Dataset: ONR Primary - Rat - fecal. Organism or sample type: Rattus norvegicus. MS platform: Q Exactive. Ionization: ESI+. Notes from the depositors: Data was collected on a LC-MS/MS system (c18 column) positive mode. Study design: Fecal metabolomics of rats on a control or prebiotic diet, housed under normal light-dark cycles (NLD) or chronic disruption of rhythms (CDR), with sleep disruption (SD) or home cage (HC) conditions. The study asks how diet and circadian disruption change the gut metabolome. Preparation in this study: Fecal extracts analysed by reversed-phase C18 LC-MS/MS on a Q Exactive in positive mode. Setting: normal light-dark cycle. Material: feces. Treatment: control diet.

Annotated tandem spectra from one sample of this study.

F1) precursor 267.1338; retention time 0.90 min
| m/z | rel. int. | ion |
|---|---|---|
| 55.0547 | 57 | C4H7+ |
| 56.0500 | 72 | C3H6N+ |
| 58.0655 | 35 |  |
| 70.0655 | 32 |  |
| 74.0604 | 999 | C3H8NO+ |
| 84.9598 | 61 |  |
| 101.0604 | 120 | C5H9O2+ |
| 101.8933 | 29 |  |
| 120.0810 | 335 | C8H10N+ |
| 125.0709 | 41 | C6H9N2O+ |
| 166.0863 | 479 | C9H12NO2+ |
| 167.0813 | 492 | C8H11N2O2+ |
| 174.9002 | 67 |  |
| 175.8686 | 29 |  |
| 221.1296 | 45 | C12H17N2O2+ loss of CH2O2 |
| 248.9007 | 78 |  |
| 261.9099 | 37 |  |
| 267.1337 | 699 | precursor |
ID: Likely formula C13H18N2O4 ([M+H]+, ion C13H19N2O4+). Likely class: Carboxylic acids and derivatives.
Possible structures for C13H18N2O4 [M+H]+ (probability): H-Thr-Phe-OH, CC(O)C(N)C(=O)NC(Cc1ccccc1)C(=O)O, p=0.30 | none of these, p=0.70

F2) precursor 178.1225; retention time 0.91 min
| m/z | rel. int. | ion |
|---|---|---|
| 58.0656 | 132 | C3H8N+ |
| 88.0216 | 112 |  |
| 91.0542 | 97 | C7H7+ loss of C4H9NO |
| 113.9631 | 56 |  |
| 119.0493 | 651 | C8H7O+ loss of C3H9N |
| 120.0810 | 443 | C8H10N+ loss of C3H6O |
| 121.0838 | 73 |  |
| 131.9744 | 72 |  |
| 141.9593 | 68 |  |
| 155.9748 | 281 |  |
| 160.0508 | 132 |  |
| 178.1225 | 999 | precursor |
ID: Composition C11H16NO+; not identified further.
Possible structures for C11H16NO [M]+ (probability): (2-formylphenyl)methyl-trimethylazanium, C[N+](C)(C)Cc1ccccc1C=O, p=0.38 | trimethyl(phenacyl)azanium, C[N+](C)(C)CC(=O)c1ccccc1, p=0.17 | (3-formylphenyl)methyl-trimethylazanium, C[N+](C)(C)Cc1cccc(C=O)c1, p=0.05 | (4-formylphenyl)methyl-trimethylazanium, C[N+](C)(C)Cc1ccc(C=O)cc1, p=0.05 | trimethyl-(4-methylbenzoyl)azanium, Cc1ccc(C(=O)[N+](C)(C)C)cc1, p=0.04 | none of these, p=0.31

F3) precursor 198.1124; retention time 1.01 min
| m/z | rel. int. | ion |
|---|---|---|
| 74.0969 | 361 | C4H12N+ |
| 75.9361 | 45 |  |
| 87.9812 | 46 |  |
| 91.0537 | 43 | C7H7+ |
| 98.0601 | 100 | C5H8NO+ |
| 100.0757 | 65 | C5H10NO+ loss of C5H6O2 |
| 113.9635 | 84 |  |
| 115.9641 | 210 |  |
| 152.1070 | 64 | C9H14NO+ loss of CH2O2 |
| 180.1003 | 59 |  |
| 180.1139 | 93 |  |
| 198.1112 | 999 | precursor |
ID: Composition C10H16NO3+; not identified further.

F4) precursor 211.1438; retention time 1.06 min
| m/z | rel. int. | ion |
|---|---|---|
| 128.9506 | 139 |  |
| 146.9614 | 84 |  |
| 151.1231 | 422 | C9H15N2+ loss of C2H4O2 |
| 188.0268 | 73 |  |
| 193.1338 | 553 | C11H17N2O+ loss of H2O |
| 211.1445 | 999 | precursor |
ID: Likely formula C11H18N2O2 ([M+H]+, ion C11H19N2O2+).

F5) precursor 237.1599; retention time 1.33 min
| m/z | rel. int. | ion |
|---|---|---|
| 55.0548 | 348 | C4H7+ |
| 67.9429 | 55 |  |
| 83.0497 | 58 | C5H7O+ |
| 85.0836 | 48 |  |
| 92.0360 | 53 |  |
| 101.0597 | 617 | C5H9O2+ |
| 120.0805 | 59 | C8H10N+ |
| 137.1074 | 794 | C8H13N2+ |
| 237.1601 | 999 | precursor |
ID: Composition C13H21N2O2+; not identified further.
